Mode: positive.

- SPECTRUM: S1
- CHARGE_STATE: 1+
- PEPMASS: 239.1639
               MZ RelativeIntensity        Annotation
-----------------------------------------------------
          81.0705                61           C6H9+
          83.0861                32          C6H11+
          93.0703                48           C7H9+
          95.0860               100          C7H11+
         105.0702                31           C8H9+
         107.0859                38          C8H11+
         109.0650                36          C7H9O+
         109.1015                71          C8H13+
         119.0857                76          C9H11+
         121.1013                39
         123.0806                59
         133.1012                55
         137.0961                44         C9H13O+
         147.1167                35 C11H15+ (C3H8O3 lost)
         175.1481                90 C13H19+ (CH2O2 + H2O lost)
         193.1587                40 C13H21O+ (CH2O2 lost)
         203.1429                39 C14H19O+ (2 H2O lost)
         221.1535                61 C14H21O2+ (H2O lost)
Ion formula C14H23O3+; adduct and structure open. It comes off at 8.6 min.

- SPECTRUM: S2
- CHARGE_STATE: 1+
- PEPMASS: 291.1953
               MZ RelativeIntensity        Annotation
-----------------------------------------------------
          95.0860                 9          C7H11+
         107.0859                 9          C8H11+
         119.0857                 9          C9H11+
         133.1012                12
         149.0233                 7         C8H5O3+
         161.1324                 7         C12H17+
         171.1168                11         C13H15+
         175.1118                16        C12H15O+
         203.1431                12 C14H19O+ (C4H8O2 lost)
         211.1482                 8 C16H19+ (C2H8O3 lost)
         213.1636                12 C16H21+ (C2H6O3 lost)
         215.1430                 8 C15H19O+ (C3H8O2 lost)
         229.1588                16 C16H21O+ (C2H6O2 lost)
         231.1398                 7
         231.1742                34 C16H23O+ (C2H4O2 lost)
         255.1744                18 C18H23O+ (2 H2O lost)
         273.1847               100 C18H25O2+ (H2O lost)
         291.1951                53 C18H27O3+ precursor
Ion formula C18H27O3+; adduct and structure open. It comes off at 9.0 min.

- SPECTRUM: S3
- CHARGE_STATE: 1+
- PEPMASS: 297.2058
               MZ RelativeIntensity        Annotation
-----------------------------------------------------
          81.0704               100           C6H9+
          93.0704                39           C7H9+
          95.0860               100          C7H11+
         107.0858                38          C8H11+
         109.1015                88          C8H13+
         119.0857                29          C9H11+
         121.1014                47
         123.1169                34          C9H15+
         133.1012                44
         135.1169                37         C10H15+
         139.0753                54
         153.0909                42
         167.1067                28
         215.1794                42 C16H23+ (CH6O4 lost)
         233.1898                32
         251.2005                43
         261.1848                68 C17H25O2+ (2 H2O lost)
         279.1953                74 C17H27O3+ (H2O lost)
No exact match. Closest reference: FA 18:2;O3 ([M+H-H2O]+ 311.2217), shifted by -14.0157 (-CH2). That gives C17H29O4+. The scaffold is a hypothesis. It comes off at 8.6 min.

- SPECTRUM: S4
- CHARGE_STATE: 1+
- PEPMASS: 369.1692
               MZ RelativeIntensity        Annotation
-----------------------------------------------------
          79.0548                 5           C6H7+
          81.0705                 6           C6H9+
          93.0705                 6           C7H9+
          95.0496                 6          C6H7O+
          95.0860                10          C7H11+
          97.0653                10          C6H9O+
         105.0702               100           C8H9+
         107.0859                 9          C8H11+
         109.1015                 8          C8H13+
         119.0857                 8          C9H11+
         121.1014                 8
         123.0806                12
         133.1012                 6
         135.0804                 5         C9H11O+
         137.0961                 7         C9H13O+
         147.1168                 5         C11H15+
         333.2052                 6
         369.1669                10 C22H25O5+ precursor
Best ion formula, uncertain: C22H25O5+. It comes off at 9.0 min.

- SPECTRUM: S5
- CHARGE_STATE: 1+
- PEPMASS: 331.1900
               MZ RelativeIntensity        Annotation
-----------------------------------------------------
          81.0704                17           C6H9+
          83.0861                16          C6H11+
          93.0704                12           C7H9+
          95.0860                18          C7H11+
         107.0858                21          C8H11+
         109.1015                29          C8H13+
         111.1171                21          C8H15+
         119.0855                13          C9H11+
         121.1013                22
         145.1011                13         C11H13+
         159.0803                24        C11H11O+
         171.1171                12         C13H15+
         185.0961                15        C13H13O+
         269.1898                13 C19H25O+ (CH2O3 lost)
         277.2162                18
         285.1851                14 C19H25O2+ (CH2O2 lost)
         313.1799                26 C20H25O3+ (H2O lost)
         331.1897               100 C20H27O4+ precursor
Ion formula C20H27O4+; adduct and structure open. It comes off at 8.9 min.

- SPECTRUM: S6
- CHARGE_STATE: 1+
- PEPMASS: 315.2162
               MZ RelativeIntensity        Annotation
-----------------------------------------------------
          81.0704                16           C6H9+
          93.0703                10           C7H9+
          95.0859                21          C7H11+
          97.0652                14          C6H9O+
         107.0858                12          C8H11+
         109.1015                12          C8H13+
         113.0599                14         C6H9O2+
         119.0858                 9          C9H11+
         121.1013                15
         125.0598                13         C7H9O2+
         133.1012                10
         159.1167                10         C12H15+
         209.1898                24        C14H25O+
         251.2005                34 C16H27O2+ (CH2O2 + H2O lost)
         261.1848                31 C17H25O2+ (3 H2O lost)
         269.2122                13 C16H29O3+ (CH2O2 lost)
         279.1954               100 C17H27O3+ (2 H2O lost)
         297.2084                45
Ion formula C17H31O5+; adduct and structure open. It comes off at 9.1 min.

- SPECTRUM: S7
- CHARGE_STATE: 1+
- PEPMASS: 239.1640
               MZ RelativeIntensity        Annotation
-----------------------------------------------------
          81.0705                18           C6H9+
          85.0654                33          C5H9O+
          95.0860                24          C7H11+
         109.0651                26          C7H9O+
         109.1015                21          C8H13+
         113.0600                25
         121.1014                23
         123.0806                92
         137.0961                43         C9H13O+
         151.0753                15 C9H11O2+ (C5H12O lost)
         161.1325                14 C12H17+ (C2H6O3 lost)
         163.1118                21 C11H15O+ (C3H8O2 lost)
         175.1482                14 C13H19+ (CH2O2 + H2O lost)
         179.1068                16 C11H15O2+ (C3H8O lost)
         179.1430                15 C12H19O+ (C2H4O2 lost)
         193.1223                37
         221.1536                52 C14H21O2+ (H2O lost)
         239.1638               100 C14H23O3+ precursor
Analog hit: Walleminone | C=C1CC(O)C(O)C(C)C(=O)CC2C1CC2(C)C | [M+H]+ | delta -14.0157 | -CH2. Likely C14H22O3, observed as [M+H]+. Treat the relationship as a lead only. It comes off at 9.0 min.

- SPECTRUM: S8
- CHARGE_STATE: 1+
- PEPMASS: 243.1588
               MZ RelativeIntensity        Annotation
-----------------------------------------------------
          81.0704                15           C6H9+
          95.0860                11          C7H11+
         105.0702                11           C8H9+
         107.0858                10          C8H11+
         109.0651                 6          C7H9O+
         119.0857                11          C9H11+
         121.1013                 8
         123.0806                 6
         123.1169                10          C9H15+
         133.1012                15
         147.1168                54 C11H15+ (C2H8O4 lost)
         151.1117                23 C10H15O+ (C3H8O3 lost)
         165.1273                72 C11H17O+ (C2H6O3 lost)
         175.1117                31 C12H15O+ (CH8O3 lost)
         193.1223               100 C12H17O2+ (CH6O2 lost)
         197.1533                 8 C12H21O2+ (CH2O2 lost)
         211.1328                 7 C12H19O3+ (CH4O lost)
         225.1483                38 C13H21O3+ (H2O lost)
Ion formula C13H23O4+; adduct and structure open. It comes off at 8.7 min.

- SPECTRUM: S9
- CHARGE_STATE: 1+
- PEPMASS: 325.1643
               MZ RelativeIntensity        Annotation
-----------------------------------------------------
          81.0693                18           C6H9+
          95.0848                19          C7H11+
         107.0859                17          C8H11+
         109.0651                23          C7H9O+
         109.1015                15          C8H13+
         119.0858                15          C9H11+
         121.1014                34
         123.0806                45
         123.1170                16          C9H15+
         137.0961                15         C9H13O+
         149.0961                17        C10H13O+
         163.1118                12        C11H15O+
         169.0860                25        C9H13O3+
         171.1009                14
         177.0910                25       C11H13O2+
         205.0857                14       C12H13O3+
         223.0964               100       C12H15O4+
         241.1068                64 C12H17O5+ (C5H8O lost)
Ion formula C17H25O6+; adduct and structure open. It comes off at 8.8 min.

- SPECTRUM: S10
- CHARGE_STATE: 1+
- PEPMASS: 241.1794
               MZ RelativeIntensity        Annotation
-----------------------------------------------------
          81.0705                37           C6H9+
          95.0860                78          C7H11+
         107.0859                47          C8H11+
         109.1015                38          C8H13+
         121.1014                43
         123.1170                24          C9H15+
         135.1169                37         C10H15+
         137.1325               100         C10H17+
         145.1012                31 C11H13+ (C3H12O3 lost)
         147.1169                39 C11H15+ (C3H10O3 lost)
         151.1117                33 C10H15O+ (C4H10O2 lost)
         163.1481                28 C12H19+ (C2H6O3 lost)
         165.1275                36 C11H17O+ (C3H8O2 lost)
         177.1638                77 C13H21+ (CH2O2 + H2O lost)
         187.1482                68 C14H19+ (3 H2O lost)
         195.1744                29 C13H23O+ (CH2O2 lost)
         205.1588                75 C14H21O+ (2 H2O lost)
         223.1691                74 C14H23O2+ (H2O lost)
Ion C14H25O3+, likely [M+H]+ of C14H24O3; structure open. It comes off at 9.0 min.

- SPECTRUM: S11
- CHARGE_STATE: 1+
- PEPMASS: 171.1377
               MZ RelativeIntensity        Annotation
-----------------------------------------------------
          79.0548                15 C6H7+ (C4H12O2 lost)
          81.0704                32 C6H9+ (C4H10O2 lost)
          83.0497                 9 C5H7O+ (C5H12O lost)
          83.0861                36 C6H11+ (C4H8O2 lost)
          85.0653                 5 C5H9O+ (C5H10O lost)
          88.9530                 7
          93.0703                47 C7H9+ (C3H10O2 lost)
          95.0860                47 C7H11+ (C3H8O2 lost)
          97.0652                48 C6H9O+ (C4H10O lost)
          99.0810                 4 C6H11O+ (C4H8O lost)
         107.0859                54 C8H11+ (C2H8O2 lost)
         109.1015                30 C8H13+ (C2H6O2 lost)
         111.0807                23 C7H11O+ (C3H8O lost)
         111.1171                22 C8H15+ (C2H4O2 lost)
         115.0757                 6 C6H11O2+ (C4H8 lost)
         135.1168               100 C10H15+ (2 H2O lost)
         153.1273                71 C10H17O+ (H2O lost)
         171.1379                26 C10H19O2+ precursor
Ion C10H19O2+, likely [M+H]+ of C10H18O2; structure open. It comes off at 9.0 min.
Ranked candidates for C10H18O2 [M+H]+: 3-propan-2-ylheptane-2,6-dione, CC(=O)CCC(C(C)=O)C(C)C 0.11; delta-Decalactone, CCCCCC1CCCC(=O)O1 0.08; decane-2,9-dione, CC(=O)CCCCCCC(C)=O 0.04; other 0.77

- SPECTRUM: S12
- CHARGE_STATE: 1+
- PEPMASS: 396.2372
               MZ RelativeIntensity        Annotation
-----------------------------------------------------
          81.0705                13           C6H9+
          83.0497                54          C5H7O+
          83.0861                14          C6H11+
          93.0703                12           C7H9+
          95.0496                24          C6H7O+
          95.0860                20          C7H11+
          99.0809                39         C6H11O+
         107.0859                14          C8H11+
         121.1014                17
         123.0807                14
         123.1170                26          C9H15+
         139.1117                17         C9H15O+
         141.1273               100         C9H17O+
         149.0233                51         C8H5O3+
         165.0910                49       C10H13O2+
         179.1430                18        C12H19O+
         378.2281                13 C21H32NO5+ (H2O lost)
         396.2413                16 C21H34NO6+ precursor
Ion formula C21H34NO6+; adduct and structure open. It comes off at 8.7 min.

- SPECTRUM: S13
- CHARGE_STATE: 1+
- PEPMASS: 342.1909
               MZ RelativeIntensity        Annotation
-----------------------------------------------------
         101.0237                 8         C4H5O3+
         107.0858                 7          C8H11+
         111.0807                 3
         123.0805                12
         125.0961                 4         C8H13O+
         139.0753                 3
         149.0596                 3
         149.0960                10        C10H13O+
         153.0909                 5        C9H13O2+
         159.0803                 6        C11H11O+
         167.0338                10         C8H7O4+
         171.1015                39        C9H15O3+
         177.0909                20       C11H13O2+
         179.1065                 5       C11H15O2+
         195.1015                 6       C11H15O3+
         205.0858                17
         223.0963               100       C12H15O4+
         241.1068                16       C12H17O5+
Ion C17H28NO6+, likely [M+NH4]+ of C17H24O6; structure open. It comes off at 8.8 min.

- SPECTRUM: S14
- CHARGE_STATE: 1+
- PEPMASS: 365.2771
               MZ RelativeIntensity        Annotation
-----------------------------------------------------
          81.0704                 2
          95.0859                 3          C7H11+
         109.1014                 2
         121.1013                 2
         123.0805                 4
         126.0527                47      C4H9NNaO2+
         240.2320                33       C15H30NO+
         253.1116                 2
         262.2140                46     C15H29NNaO+
         265.1109                 4
         283.1214                15
         301.1320                37
         307.2718                60 C17H36N2NaO+ (C2H2O2 lost)
         319.1425                29
         324.1475                 2
         347.1850                 3
         347.2592                 2
         365.2761               100 C19H38N2NaO3+ precursor
Lauramidopropyl betaine, CCCCCCCCCCCC(=O)NCCC[N+](C)(C)CC(=O)[O-] or a close isomer (C19H38N2O3, [M+Na]+). It comes off at 8.6 min.
Ranked candidates for C19H38N2O3 [M+Na]+: Lauramidopropyl betaine, CCCCCCCCCCCC(=O)NCCC[N+](C)(C)CC(=O)[O-] 0.96; other 0.04

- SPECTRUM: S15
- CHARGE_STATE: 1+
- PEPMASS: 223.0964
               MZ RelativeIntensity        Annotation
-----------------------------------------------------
          81.0704                 4           C6H9+
          93.0703                 4           C7H9+
          95.0859                 4          C7H11+
         107.0858                 6          C8H11+
         109.0650                 3          C7H9O+
         121.1013                 6
         123.0806                 4
         131.0855                 3 C10H11+ (C2H4O4 lost)
         147.1167                 7
         149.0960                 7 C10H13O+ (C2H2O3 lost)
         163.1480                 7
         165.1273                 4
         167.0701                14 C9H11O3+ (C3H4O lost)
         177.0909                 5 C11H13O2+ (CH2O2 lost)
         195.1014                 5 C11H15O3+ (CO lost)
         205.1586                 7
         208.0728                 4      C11H12O4+•
         223.0963               100 C12H15O4+ precursor
Ion formula C12H15O4+; adduct and structure open. Possibly an in-source product of S9. It comes off at 8.8 min.

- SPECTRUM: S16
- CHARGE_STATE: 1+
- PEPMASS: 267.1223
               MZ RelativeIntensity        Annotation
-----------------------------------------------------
          81.0341                 6          C5H5O+
          81.0705                 8           C6H9+
          83.0497                14          C5H7O+
          85.0290                15         C4H5O2+
          91.0547                12           C7H7+
          93.0703                41           C7H9+
          95.0860                10          C7H11+
         105.0702                12           C8H9+
         107.0858                 6          C8H11+
         109.0651                 7          C7H9O+
         109.1014                 8          C8H13+
         111.0443                11         C6H7O2+
         121.0650               100          C8H9O+
         121.1012                 8
         123.0806                10
         129.0547                11         C6H9O3+
         147.0651                 9        C6H11O4+
         249.1844                12
Ion formula C14H19O5+; adduct and structure open. It comes off at 9.0 min.

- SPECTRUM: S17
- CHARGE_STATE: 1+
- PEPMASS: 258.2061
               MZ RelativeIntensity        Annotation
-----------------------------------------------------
          81.0704                14           C6H9+
          83.0861                 9          C6H11+
          93.0703                 7           C7H9+
          95.0859                12          C7H11+
          97.1015                 7          C7H13+
         107.0858                12          C8H11+
         121.1013                12
         147.1167                 7         C11H15+
         163.1480                29 C12H19+ (C2H9NO3 lost)
         173.1324                 9 C13H17+ (CH11NO3 lost)
         180.1745                28 C12H22N+ (C2H6O3 lost)
         181.1585                12 C12H21O+ (C2H7NO2 lost)
         187.1480                 8 C14H19+ (H9NO3 lost)
         205.1586                 8 C14H21O+ (2 H2O + NH3 lost)
         208.1694                13 C13H22NO+ (CH6O2 lost)
         223.1691                33 C14H23O2+ (H2O + NH3 lost)
         226.1799               100 C13H24NO2+ (CH4O lost)
         241.1795                10 C14H25O3+ (NH3 lost)
Ion C14H28NO3+, likely [M+H]+ of C14H27NO3; structure open. Class: Fatty Acyls. It comes off at 9.1 min.
Ranked candidates for C14H27NO3 [M+H]+: COC(=O)CCCCCCCCCCCC(N)=O (in silico) 0.09; 14-amino-14-oxotetradecanoic acid, NC(=O)CCCCCCCCCCCCC(=O)O (in silico) 0.03; other 0.88

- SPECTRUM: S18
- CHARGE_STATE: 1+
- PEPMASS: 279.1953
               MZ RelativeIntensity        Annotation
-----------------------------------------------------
          81.0705                11           C6H9+
          93.0704                 7           C7H9+
          95.0860                16          C7H11+
         107.0858                12          C8H11+
         109.1015                18          C8H13+
         119.0857                 7          C9H11+
         121.1014                13
         123.0806                18
         125.0963                10         C8H13O+
         145.1012                 9         C11H13+
         159.1169                 7         C12H15+
         161.1324                 7         C12H17+
         163.1117               100        C11H15O+
         203.1431                28 C14H19O+ (C3H8O2 lost)
         219.1375                 7 C14H19O2+ (C3H8O lost)
         221.1535                30 C14H21O2+ (C3H6O lost)
         261.1846                11 C17H25O2+ (H2O lost)
         279.1933                23 C17H27O3+ precursor
Ion formula C17H27O3+; adduct and structure open. It comes off at 9.0 min.

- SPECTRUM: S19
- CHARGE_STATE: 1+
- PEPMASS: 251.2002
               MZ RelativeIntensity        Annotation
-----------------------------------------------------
          81.0705                83           C6H9+
          93.0704                22           C7H9+
          95.0860               100          C7H11+
         105.0703                15           C8H9+
         107.0859                28          C8H11+
         109.1015                56          C8H13+
         119.0858                18          C9H11+
         121.1015                26
         123.0807                20
         123.1171                21          C9H15+
         133.1013                24
         135.1169                22         C10H15+
         145.1011                16
         147.1170                16         C11H15+
         173.1327                14 C13H17+ (C3H10O2 lost)
         205.1588                20 C14H21O+ (C2H6O lost)
         233.1536                33
         251.2009                16 C16H27O2+ precursor
Ion formula C16H27O2+; adduct and structure open. It comes off at 8.9 min.

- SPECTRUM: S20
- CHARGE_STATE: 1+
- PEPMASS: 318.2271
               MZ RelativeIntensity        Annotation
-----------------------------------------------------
          81.0704                 7
          93.0703                 5           C7H9+
          95.0860                10          C7H11+
         107.0858                 6          C8H11+
         109.1015                 6          C8H13+
         111.0443                31         C6H7O2+
         121.1014                 7
         135.1168                 5         C10H15+
         187.1481                 8
         201.1638                 6         C15H21+
         209.1899                12        C14H25O+
         211.1481                 6
         219.1742                 5 C15H23O+ (CH9NO4 lost)
         229.1586                 5 C16H21O+ (H11NO4 lost)
         237.1847                23 C15H25O2+ (CH7NO3 lost)
         247.1691                 9 C16H23O2+ (H9NO3 lost)
         265.1796                52 C16H25O3+ (2 H2O + NH3 lost)
         283.1902               100 C16H27O4+ (H2O + NH3 lost)
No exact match. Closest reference: 4-Oxododecanedioic acid, O=C(O)CCCCCCCC(=O)CCC(=O)O ([M+NH4]+ 262.1649), shifted by +56.0626 (+C4H8). That gives C16H28O5 ([M+NH4]+). The scaffold is a hypothesis. It comes off at 8.8 min.

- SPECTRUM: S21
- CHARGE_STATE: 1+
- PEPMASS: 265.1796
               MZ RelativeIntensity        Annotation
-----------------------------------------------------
          79.0548                12           C6H7+
          81.0704                22           C6H9+
          83.0497                31          C5H7O+
          85.0289                11
          91.0546                 8           C7H7+
          93.0703                23           C7H9+
          95.0859                28          C7H11+
          99.0445                 9         C5H7O2+
         107.0859                18          C8H11+
         109.1015                15          C8H13+
         111.0443               100         C6H7O2+
         119.0857                11          C9H11+
         121.1013                16
         131.0856                 8         C10H11+
         135.1168                10         C10H15+
         209.1898                15
         237.1847                11
         265.1794                20 C16H25O3+ precursor
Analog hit: b-Caryophyllene oxide | C=C1CCC2OC2(C)CCC2C1CC2(C)C | [M+H]+ | delta +43.9898 | +CO2. Formula C16H24O3, [M+H]+. The link is tentative. Co-elutes with S20, which gives this ion as a fragment: possibly formed in the source. It comes off at 8.8 min.

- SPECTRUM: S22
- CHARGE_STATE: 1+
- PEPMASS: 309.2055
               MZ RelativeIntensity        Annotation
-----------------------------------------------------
          81.0705                28           C6H9+
          93.0704                23           C7H9+
          95.0860                35          C7H11+
         107.0859                27          C8H11+
         109.0651                23          C7H9O+
         109.1015                35          C8H13+
         119.0858                21          C9H11+
         121.1014                32
         123.0807                45
         133.1013                22
         135.1169                20         C10H15+
         137.0961                23         C9H13O+
         147.1168                22         C11H15+
         263.2010                21 C17H27O2+ (CH2O2 lost)
         273.1855                31 C18H25O2+ (2 H2O lost)
         286.1407                23
         291.1953                66 C18H27O3+ (H2O lost)
         309.2033               100 C18H29O4+ precursor
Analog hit: FA 18:2;O3 | [M+H-2H2O]+ | delta +15.9949 | +O. Ion formula C18H29O4+. The scaffold is a hypothesis. It comes off at 9.1 min.

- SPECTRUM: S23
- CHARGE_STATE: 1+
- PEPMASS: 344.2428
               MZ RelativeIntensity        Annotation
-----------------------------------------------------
          81.0705                23           C6H9+
          95.0860                25          C7H11+
         107.0858                23          C8H11+
         109.1015                23          C8H13+
         121.1013                27
         123.1170                20          C9H15+
         135.1169                17         C10H15+
         137.0961                28         C9H13O+
         147.1168                15         C11H15+
         151.1117                15        C10H15O+
         227.1793                26         C17H23+
         241.2354                40
         245.1899                37 C17H25O+ (CH9NO4 lost)
         263.2004               100 C17H27O2+ (CH7NO3 lost)
         273.1846                44 C18H25O2+ (H9NO3 lost)
         291.1953                81 C18H27O3+ (2 H2O + NH3 lost)
         309.2058                47 C18H29O4+ (H2O + NH3 lost)
         327.2167                19 C18H31O5+ (NH3 lost)
Ion formula C18H34NO5+; adduct and structure open. It comes off at 8.7 min.

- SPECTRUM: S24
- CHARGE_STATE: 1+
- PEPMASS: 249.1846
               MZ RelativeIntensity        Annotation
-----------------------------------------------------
          81.0704                22           C6H9+
          91.0547                14           C7H7+
          93.0703                20           C7H9+
          95.0860                19          C7H11+
         105.0703                17           C8H9+
         107.0859                22          C8H11+
         109.1016                16          C8H13+
         119.0857                24          C9H11+
         121.1014                20
         133.1013                34
         137.0961                19         C9H13O+
         147.1168                36         C11H15+
         161.0961                23 C11H13O+ (C5H12O lost)
         161.1326                14 C12H17+ (C4H8O2 lost)
         203.1795                31 C15H23+ (CH2O2 lost)
         213.1636                21 C16H21+ (2 H2O lost)
         231.1742                81 C16H23O+ (H2O lost)
         249.1852               100 C16H25O2+ precursor
Ion formula C16H25O2+; adduct and structure open. It comes off at 9.1 min.

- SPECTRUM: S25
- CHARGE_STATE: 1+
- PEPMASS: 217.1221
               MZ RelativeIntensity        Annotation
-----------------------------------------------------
          83.0497                10          C5H7O+
         111.0443               100         C6H7O2+
         119.0856                 4
         131.0855                11 C10H11+ (C4H6O2 lost)
         133.0648                 4 C9H9O+ (C5H8O lost)
         133.1012                 3
         142.0777                 8
         143.0855                 4
         156.0933                18        C12H12+•
         157.1011                57 C12H13+ (C2H4O2 lost)
         159.0803                 6 C11H11O+ (C3H6O lost)
         171.1167                65 C13H15+ (CH2O2 lost)
         173.1324                 8 C13H17+ (CO2 lost)
         175.1116                14 C12H15O+ (C2H2O lost)
         189.1273                40 C13H17O+ (CO lost)
         199.1116                30 C14H15O+ (H2O lost)
         202.0987                 4
         217.1222                48 C14H17O2+ precursor
Ion formula C14H17O2+; adduct and structure open. It comes off at 8.9 min.

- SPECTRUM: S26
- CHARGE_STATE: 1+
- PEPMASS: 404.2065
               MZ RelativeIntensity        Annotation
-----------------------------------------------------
          79.0549                 3
          81.0341                 2
          81.0705                 2
          83.0497                 3
          85.0290                 2
          93.0704                10           C7H9+
          95.0860                 3
         105.0703               100           C8H9+
         109.1015                 3
         111.0444                 4
         119.0494                 3
         121.0651                43          C8H9O+
         121.1013                 3
         129.0548                 6         C6H9O3+
         147.0653                 6        C6H11O4+
         267.1224                 3
         333.2417                 3
         404.2063                 2 C22H30NO6+ precursor
Ion C22H30NO6+, likely [M+NH4]+ of C22H26O6; structure open. It comes off at 9.0 min.
Ranked candidates for C22H26O6 [M+NH4]+: Cc1ccc(C2OC3COC(c4ccc(C)cc4)OC3C(C(O)CO)O2)cc1 0.47; Cc1ccc(C2OCC(C(O)C(O)C3COC(c4ccc(C)cc4)O3)O2)cc1 0.09; Cc1ccccc1C1OC2COC(c3ccccc3C)OC2C(C(O)CO)O1 0.04; Cc1ccc(C2OCC(C3OC(c4ccc(C)cc4)OC3C(O)CO)O2)cc1 0.03; other 0.37

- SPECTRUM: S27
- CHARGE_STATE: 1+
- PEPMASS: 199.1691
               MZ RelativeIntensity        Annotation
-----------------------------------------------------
          79.0548                13           C6H7+
          81.0704               100           C6H9+
          83.0861                21          C6H11+
          85.0653                13          C5H9O+
          93.0703                27           C7H9+
          95.0859                32          C7H11+
          97.1015                 8          C7H13+
          99.0808                11         C6H11O+
         107.0858                47 C8H11+ (C4H12O2 lost)
         109.1014                11 C8H13+ (C4H10O2 lost)
         111.0807                 4
         121.1013                32
         123.1169                38 C9H15+ (C3H8O2 lost)
         125.0962                 9 C8H13O+ (C4H10O lost)
         135.1168                12 C10H15+ (C2H8O2 lost)
         137.1324                 7 C10H17+ (C2H6O2 lost)
         163.1480                40 C12H19+ (2 H2O lost)
         199.1691                98 C12H23O2+ precursor
Ion formula C12H23O2+; adduct and structure open. It comes off at 8.6 min.

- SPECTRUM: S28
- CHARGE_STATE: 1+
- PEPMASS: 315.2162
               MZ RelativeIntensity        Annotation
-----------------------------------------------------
          81.0705               100           C6H9+
          83.0861                20          C6H11+
          93.0704                23           C7H9+
          95.0860                97          C7H11+
         107.0859                24          C8H11+
         109.1015                81          C8H13+
         119.0858                22          C9H11+
         121.1014                30
         123.1170                38          C9H15+
         133.1013                40
         135.1169                39         C10H15+
         137.0962                22         C9H13O+
         151.1118                33        C10H15O+
         215.1794                71         C16H23+
         233.1899                57 C16H25O+ (CH6O4 lost)
         251.2005                79 C16H27O2+ (CH2O2 + H2O lost)
         261.1849                30 C17H25O2+ (3 H2O lost)
         279.1960                36 C17H27O3+ (2 H2O lost)
Ion C17H31O5+, likely [M+H]+ of C17H30O5; structure open. Class: Fatty Acyls. It comes off at 8.7 min.

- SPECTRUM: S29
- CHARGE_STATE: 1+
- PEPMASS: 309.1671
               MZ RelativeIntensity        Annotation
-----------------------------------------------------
          81.0704                11           C6H9+
          93.0704                10           C7H9+
          95.0496                10          C6H7O+
          95.0860                16          C7H11+
          97.0652                 9          C6H9O+
         107.0859                14          C8H11+
         109.0651                10          C7H9O+
         109.1016                20          C8H13+
         119.0858                11          C9H11+
         121.1013                16
         123.0806                24
         133.1012                10
         137.0961                12         C9H13O+
         249.1468                16 C13H22NaO3+ (C2H4O2 lost)
         249.1845                 9
         273.1854                12
         291.1958                24
         309.1677               100 C15H26NaO5+ precursor
Ion formula C15H26NaO5+; adduct and structure open. Another ion of the same compound would help confirm this. It comes off at 8.8 min.

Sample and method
Source given for the study: environmental samples
Acquired on: Q Exactive
Time: 20 h
Setting: coastal seawater pier
Material: seawater extracted on PPL resin
Storage ph: 7
Treatment: xenobiotic mix spike
Dose: 1 ng
Dataset: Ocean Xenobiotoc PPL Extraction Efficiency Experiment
